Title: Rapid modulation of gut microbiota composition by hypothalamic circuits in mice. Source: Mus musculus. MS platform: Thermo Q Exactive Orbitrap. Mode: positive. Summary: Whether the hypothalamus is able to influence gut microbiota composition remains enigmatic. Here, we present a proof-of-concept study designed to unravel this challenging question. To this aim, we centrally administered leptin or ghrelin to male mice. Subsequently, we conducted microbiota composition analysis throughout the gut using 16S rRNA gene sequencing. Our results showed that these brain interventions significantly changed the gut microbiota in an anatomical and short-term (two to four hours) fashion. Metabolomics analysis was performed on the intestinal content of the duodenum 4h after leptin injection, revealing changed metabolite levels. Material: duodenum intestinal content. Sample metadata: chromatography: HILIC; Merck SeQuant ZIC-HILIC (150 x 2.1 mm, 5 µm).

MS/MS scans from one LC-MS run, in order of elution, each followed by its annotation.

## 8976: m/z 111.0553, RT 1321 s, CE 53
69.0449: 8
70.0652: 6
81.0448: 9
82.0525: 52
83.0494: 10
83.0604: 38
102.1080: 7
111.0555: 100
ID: Likely formula C5H6N2O ([M+H]+, ion C5H7N2O+). (p = 0.98).
Peaks: 111.0555 = C5H7N2O+ precursor | 83.0604 = C4H7N2+ loss of CO | 81.0448 = C4H5N2+ loss of CH2O | 69.0449 = C3H5N2+ loss of C2H2O
Structure candidates for C5H6N2O [M+H]+, most likely first: Imidazole-4-acetaldehyde, O=CCc1c[nH]cn1 0.38 | 2-(1H-imidazol-2-yl)ethenol, OC=Cc1ncc[nH]1 0.08 | 1,2-dihydropyrazine-2-carbaldehyde, O=CC1C=NC=CN1 0.05 | none of these 0.49

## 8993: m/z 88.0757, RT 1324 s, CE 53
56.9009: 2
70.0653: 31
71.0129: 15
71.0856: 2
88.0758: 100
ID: Likely formula C4H9NO ([M+H]+, ion C4H10NO+). (p = 0.97).
Peaks: 88.0758 = C4H10NO+ precursor | 70.0653 = C4H8N+ loss of H2O
Structure candidates for C4H9NO [M+H]+, most likely first: 2-(1-Aziridinyl)ethanol, OCCN1CC1 0.32 | pyrrolidin-3-ol, OC1CCNC1 0.06 | 3-aminobutan-2-one, CC(=O)C(C)N 0.05 | none of these 0.57

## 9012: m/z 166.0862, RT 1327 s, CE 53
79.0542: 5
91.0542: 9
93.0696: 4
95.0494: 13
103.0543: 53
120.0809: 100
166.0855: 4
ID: [M+H]+ of Phenylalanine (C9H11NO2); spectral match. NC(Cc1ccccc1)C(=O)O.
Peaks: 166.0855 = C9H12NO2+ precursor | 120.0809 = C8H10N+ phenylalanine immonium | 103.0543 = C8H7+ loss of CH5NO2 | 95.0494 = C6H7O+ loss of C3H5NO | 93.0696 = C7H9+ (*Cc1ccccc1) | 91.0542 = C7H7+ benzyl/tropylium | 79.0542 = C6H7+ (*c1ccccc1)

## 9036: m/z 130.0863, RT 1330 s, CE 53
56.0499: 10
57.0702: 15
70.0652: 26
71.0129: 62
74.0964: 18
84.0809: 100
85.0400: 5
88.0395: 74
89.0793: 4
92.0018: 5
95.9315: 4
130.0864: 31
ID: The ion is C6H12NO2+. (p = 1.00).
Peaks: 130.0864 = C6H12NO2+ precursor | 88.0395 = C3H6NO2+ loss of C3H6 | 84.0809 = C5H10N+ loss of CH2O2 | 74.0964 = C4H12N+ loss of C2O2 | 71.0129 = C3H3O2+ loss of C3H9N | 70.0652 = C4H8N+ loss of C2H4O2 | 57.0702 = C4H9+ loss of C2H3NO2 | 56.0499 = C3H6N+ loss of C3H6O2

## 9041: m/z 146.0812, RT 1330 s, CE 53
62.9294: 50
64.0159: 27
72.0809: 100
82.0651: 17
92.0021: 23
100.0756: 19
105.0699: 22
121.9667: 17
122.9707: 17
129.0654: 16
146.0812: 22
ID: Likely formula C6H11NO3 ([M+H]+, ion C6H12NO3+). Likely class: Carboxylic acids and derivatives. (p = 0.91).
Peaks: 146.0812 = C6H12NO3+ precursor | 100.0756 = C5H10NO+ loss of CH2O2 | 82.0651 = C5H8N+ loss of CH2O2 + H2O | 72.0809 = C4H10N+ loss of C2H2O3
Structure candidates for C6H11NO3 [M+H]+, most likely first: O=C(O)C1CCC(O)CN1 0.07 | 3-amino-4-methyl-2-oxopentanoic acid, CC(C)C(N)C(=O)C(=O)O 0.05 | 2-formamido-3-methylbutanoic acid, CC(C)C(NC=O)C(=O)O 0.05 | none of these 0.83

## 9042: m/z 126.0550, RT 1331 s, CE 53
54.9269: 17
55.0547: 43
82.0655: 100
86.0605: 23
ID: The ion is C6H8NO2+. (p = 0.99).
Peaks: 82.0655 = C5H8N+ loss of CO2 | 55.0547 = C4H7+ loss of C2HNO2

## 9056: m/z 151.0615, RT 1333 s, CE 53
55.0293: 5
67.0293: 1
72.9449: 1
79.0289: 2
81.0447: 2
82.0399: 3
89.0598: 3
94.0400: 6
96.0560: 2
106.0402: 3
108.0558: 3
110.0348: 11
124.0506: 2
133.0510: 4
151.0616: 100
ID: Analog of Hypoxanthine (O=c1[nH]cnc2[nH]cnc12); mass difference +14.0157, +CH2. That gives C6H6N4O ([M+H]+). The link is tentative.
Peaks: 151.0616 = C6H7N4O+ precursor | 133.0510 = C6H5N4+ loss of H2O | 124.0506 = C5H6N3O+ loss of HCN | 110.0348 = C4H4N3O+ loss of C2H3N | 108.0558 = C5H6N3+ loss of HNCO | 106.0402 = C5H4N3+ loss of CH3NO | 96.0560 = C4H6N3+ loss of C2HNO | 94.0400 = C4H4N3+ loss of C2H3NO | 82.0399 = C3H4N3+ loss of C3H3NO | 81.0447 = C4H5N2+ loss of C2H2N2O | 79.0289 = C4H3N2+ loss of C2H4N2O | 67.0293 = C3H3N2+ loss of C3H4N2O | 55.0293 = C2H3N2+ loss of C4H4N2O

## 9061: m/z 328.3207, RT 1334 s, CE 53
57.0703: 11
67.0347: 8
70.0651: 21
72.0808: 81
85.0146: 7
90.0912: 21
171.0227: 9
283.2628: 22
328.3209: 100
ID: Likely formula C20H41NO2 ([M+H]+, ion C20H42NO2+). Likely class: Fatty Acyls. (p = 0.97).
Peaks: 328.3209 = C20H42NO2+ precursor | 283.2628 = C18H35O2+ loss of C2H7N | 90.0912 = C4H12NO+ | 72.0808 = C4H10N+ | 70.0651 = C4H8N+ | 57.0703 = C4H9+
Structure candidates for C20H41NO2 [M+H]+, most likely first: 2-(dimethylamino)ethyl hexadecanoate, CCCCCCCCCCCCCCCC(=O)OCCN(C)C 0.16 | 1-(dimethylamino)ethyl hexadecanoate, CCCCCCCCCCCCCCCC(=O)OC(C)N(C)C 0.09 | none of these 0.75

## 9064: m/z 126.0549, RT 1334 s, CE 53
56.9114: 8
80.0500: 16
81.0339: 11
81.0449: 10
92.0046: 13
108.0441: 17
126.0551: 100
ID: Likely formula C6H7NO2 ([M+H]+, ion C6H8NO2+). Likely class: Phenols. (p = 0.94).
Peaks: 126.0551 = C6H8NO2+ precursor | 108.0441 = C6H6NO+ loss of H2O | 81.0339 = C5H5O+ loss of CH3NO | 80.0500 = C5H6N+ loss of CH2O2

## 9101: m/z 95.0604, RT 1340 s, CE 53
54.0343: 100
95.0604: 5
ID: The ion is C5H7N2+. May be an in-source fragment. (p = 1.00).
Peaks: 95.0604 = C5H7N2+ precursor | 54.0343 = C3H4N+ loss of C2H3N

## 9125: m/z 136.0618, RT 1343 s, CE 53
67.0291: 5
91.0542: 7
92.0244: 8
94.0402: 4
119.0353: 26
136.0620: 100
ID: The ion is C5H6N5+. (p = 1.00).
Peaks: 136.0620 = C5H6N5+ precursor | 119.0353 = C5H3N4+ loss of NH3 | 94.0402 = C4H4N3+ loss of CH2N2 | 92.0244 = C4H2N3+ loss of CH4N2 | 67.0291 = C3H3N2+ loss of C2H3N3

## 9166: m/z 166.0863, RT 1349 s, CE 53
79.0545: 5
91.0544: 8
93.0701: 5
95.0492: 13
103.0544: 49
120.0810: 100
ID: [M+H]+, C9H11NO2, NC(Cc1ccccc1)C(=O)O, Phenylalanine [level 2].
Peaks: 120.0810 = C8H10N+ phenylalanine immonium | 103.0544 = C8H7+ loss of CH5NO2 | 95.0492 = C6H7O+ loss of C3H5NO | 93.0701 = C7H9+ (*Cc1ccccc1) | 91.0544 = C7H7+ benzyl/tropylium | 79.0545 = C6H7+ (*c1ccccc1)
